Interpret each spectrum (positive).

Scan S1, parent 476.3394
81.0705 69
86.0607 104 C4H8NO+
95.0861 70 C7H11+
104.0711 230 C4H10NO2+
109.1018 60 C8H13+
121.1014 62 C9H13+
145.1014 158 C11H13+
149.1328 77 C11H17+
309.2577 363 C23H33+
337.2522 118
355.2635 174 C24H35O2+
440.3183 116 C28H42NO3+ (2 H2O lost)
458.3273 155 C28H44NO4+ (H2O lost)
476.3370 999 C28H46NO5+ precursor
Annotation: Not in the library, but it fragments like a known compound (CC(CCC(=O)OCC(C)(C)N)C1CCC2C3CCC4CC(O)CCC4(C)C3CC(=O)C12C) offset by +13.9793 = +O -H2. 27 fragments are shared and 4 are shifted. So [M+H]+ of C28H45NO5. Most simply CH2 oxidized to a carbonyl, position undetermined. The link is tentative. Eluted at 7.3 min.

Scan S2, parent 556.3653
81.0706 34
120.0811 810 C8H10N+
147.1169 37
159.1169 36
161.1324 34
166.0864 999 C9H12NO2+
182.0814 48 C9H12NO3+
277.0894 48
278.0930 33
319.2420 55 C24H31+
337.2526 108 C24H33O+
355.2632 60 C24H35O2+
502.3320 81 C33H44NO3+ (3 H2O lost)
520.3424 201 C33H46NO4+ (2 H2O lost)
Annotation: Likely formula C33H49NO6 ([M+H]+, ion C33H50NO6+). (p = 0.96). Eluted at 7.4 min.
Structure candidates for C33H49NO6 [M+H]+, most likely first: Tyr-HDCA, CC(CCC(=O)NC(Cc1ccc(O)cc1)C(=O)O)C1CCC2C3CC(O)C4CC(O)CCC4(C)C3CCC12C (in silico): 18%; Tyr-DCA, CC(CCC(=O)NC(Cc1ccc(O)cc1)C(=O)O)C1CCC2C3CCC4CC(O)CCC4(C)C3CC(O)C12C: 3%; other: 79%

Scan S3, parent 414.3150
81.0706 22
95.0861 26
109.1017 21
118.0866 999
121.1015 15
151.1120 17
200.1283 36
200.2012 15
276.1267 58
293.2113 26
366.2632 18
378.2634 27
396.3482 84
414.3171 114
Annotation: No annotation. Eluted at 7.2 min.

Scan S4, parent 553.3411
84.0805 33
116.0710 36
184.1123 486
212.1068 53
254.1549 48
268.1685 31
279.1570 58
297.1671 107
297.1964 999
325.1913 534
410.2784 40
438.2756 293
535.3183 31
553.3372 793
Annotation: No annotation. Eluted at 7.1 min.

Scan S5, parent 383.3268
81.0705 138 C6H9+
93.0704 68 C7H9+
95.0860 100 C7H11+
109.1016 64 C8H13+
231.2106 72
259.2057 94
267.2316 65 C17H31O2+
301.2138 119
330.2787 79 C22H36NO+ (2 H2O + NH3 lost)
348.2898 440 C22H38NO2+ (H2O + NH3 lost)
365.2376 77
365.3164 807 C22H41N2O2+ (H2O lost)
366.3003 249 C22H40NO3+ (NH3 lost)
383.3276 999 C22H43N2O3+ precursor
Annotation: Likely formula C22H42N2O3 ([M+H]+, ion C22H43N2O3+). (p = 0.91). Eluted at 7.5 min.

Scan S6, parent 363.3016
81.0706 86 C6H9+
93.0705 88 C7H9+
95.0861 91 C7H11+
119.0860 75 C9H11+
121.1017 75 C9H13+
151.0757 95 C9H11O2+
163.0755 105 C10H11O2+
257.1901 143
275.2004 108 C18H27O2+ (C4H12N2 lost)
277.2170 79 C18H29O2+ (C4H10N2 lost)
292.2276 195 C18H30NO2+ (C4H9N lost)
345.2906 87 C22H37N2O+ (H2O lost)
346.2743 503 C22H36NO2+ (NH3 lost)
363.3012 999 C22H39N2O2+ precursor
Annotation: Ion formula C22H39N2O2+; adduct and structure open. (p = 0.97). Eluted at 7.1 min.

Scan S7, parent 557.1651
109.0289 33
117.0339 29
120.0812 87
121.0848 22
145.0286 232 C9H5O2+
166.0865 99
167.0901 31
169.0498 155 C8H9O4+
177.0549 999 C10H9O3+
285.0762 30
303.0863 29
345.0974 26
503.3351 21
521.3466 25
Annotation: Ion formula C28H29O12+; adduct and structure open. Class: Cinnamic acids and derivatives. (p = 0.91). Eluted at 7.2 min.

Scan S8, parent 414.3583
81.0706 27 C6H9+
88.1127 25 C5H14N+
93.0707 17 C7H9+
95.0861 29 C7H11+
109.1015 17 C8H13+
118.0866 48 C5H12NO2+
214.2167 64 C13H28NO+
270.2429 34 C16H32NO2+
276.1270 20
364.3203 18 C23H42NO2+ (CH6O2 lost)
382.3306 17
396.2991 38
396.3469 253 C24H46NO3+ (H2O lost)
414.3581 999 C24H48NO4+ precursor
Annotation: Best ion formula, uncertain: C24H48NO4+. (p = 0.89). Eluted at 7.0 min.

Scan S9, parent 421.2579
81.0705 67 C6H9+
93.0704 84 C7H9+
95.0861 353 C7H11+
107.0860 74 C8H11+
109.1016 68 C8H13+
145.1013 72 C11H13+
199.1483 127 C15H19+
201.1639 104 C15H21+
321.2213 191 C23H29O+
339.2320 999 C23H31O2+ (CH6O4 lost)
357.2424 604 C23H33O3+ (CH2O2 + H2O lost)
375.2531 110 C23H35O4+ (CH2O2 lost)
403.2482 97 C24H35O5+ (H2O lost)
421.2585 155 C24H37O6+ precursor
Annotation: Ion formula C24H37O6+; adduct and structure open. Class: Steroids and steroid derivatives. (p = 1.00). Eluted at 7.5 min.

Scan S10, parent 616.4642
81.0704 37
86.0969 40
95.0860 43 C7H11+
99.0810 60 C6H11O+
101.0965 39
115.0756 102 C6H11O2+
116.0712 48
117.0914 999 C6H13O2+
121.1016 31
140.0684 35
162.0551 61 C9H8NO2+
175.1330 406 C9H19O3+
233.1747 201 C12H25O4+
291.2159 39
Annotation: [M+NH4]+ of C30H62O11: PPG (10), CC(O)COC(C)COC(C)COC(C)COC(C)COC(C)COC(C)COC(C)COC(C)COC(C)CO, or an isomer much like it. Class: Organooxygen compounds. (p = 0.91). Eluted at 7.5 min.
Structure candidates for C30H62O11 [M+NH4]+, most likely first: PPG (10), CC(O)COC(C)COC(C)COC(C)COC(C)COC(C)COC(C)COC(C)COC(C)COC(C)CO: 46%; CC(O)COC(C)COC(C)COC(C)COC(C)COCC(C)OCC(C)OCC(C)OCC(C)OCC(C)O: 10%; other: 44%

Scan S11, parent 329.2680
81.0706 644 C6H9+
93.0705 158 C7H9+
95.0861 740 C7H11+
107.0860 172 C8H11+
109.1016 470 C8H13+
121.1015 226 C9H13+
123.1171 253 C9H15+
135.1170 191 C10H15+
137.1327 149 C10H17+
161.1326 148 C12H17+
261.2214 312 C18H29O+ (CH8O3 lost)
275.2006 217
279.2319 999 C18H31O2+ (CH6O2 lost)
293.2115 188
Annotation: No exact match. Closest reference: 8-hydroxy-8-(3-octyloxiran-2-yl)octanoic acid, CCCCCCCCC1OC1C(O)CCCCCCC(=O)O ([M+H]+ 315.2530), shifted by +14.0157 (+CH2). (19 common, 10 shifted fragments) Ion C19H37O4+, neutral C19H36O4. The scaffold is a hypothesis. Eluted at 7.2 min.

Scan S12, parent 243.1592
81.0705 128 C6H9+
91.0547 69 C7H7+
105.0703 97 C8H9+
119.0858 91 C9H11+
121.1014 69 C9H13+
123.1171 119 C9H15+
133.1013 47 C10H13+
147.1169 663 C11H15+ (C2H8O4 lost)
157.1013 125 C12H13+ (CH10O4 lost)
165.1275 328 C11H17O+ (C2H6O3 lost)
175.1118 193 C12H15O+ (CH8O3 lost)
193.1224 152 C12H17O2+ (CH6O2 lost)
211.1326 63 C12H19O3+ (CH4O lost)
229.1435 999 C12H21O4+ (CH2 lost)
Annotation: Ion formula C13H23O4+; adduct and structure open. (p = 1.00). Eluted at 7.4 min.

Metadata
Sample origin: Mus musculus
Acquired on: Q Exactive
Preparation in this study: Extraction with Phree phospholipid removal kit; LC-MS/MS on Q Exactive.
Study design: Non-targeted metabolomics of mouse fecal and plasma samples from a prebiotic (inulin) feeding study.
Extract: Phree phospholipid removal kit
Material: feces
Treatment: inulin prebiotic
Study: Plasma and Fecal Samples
Accession: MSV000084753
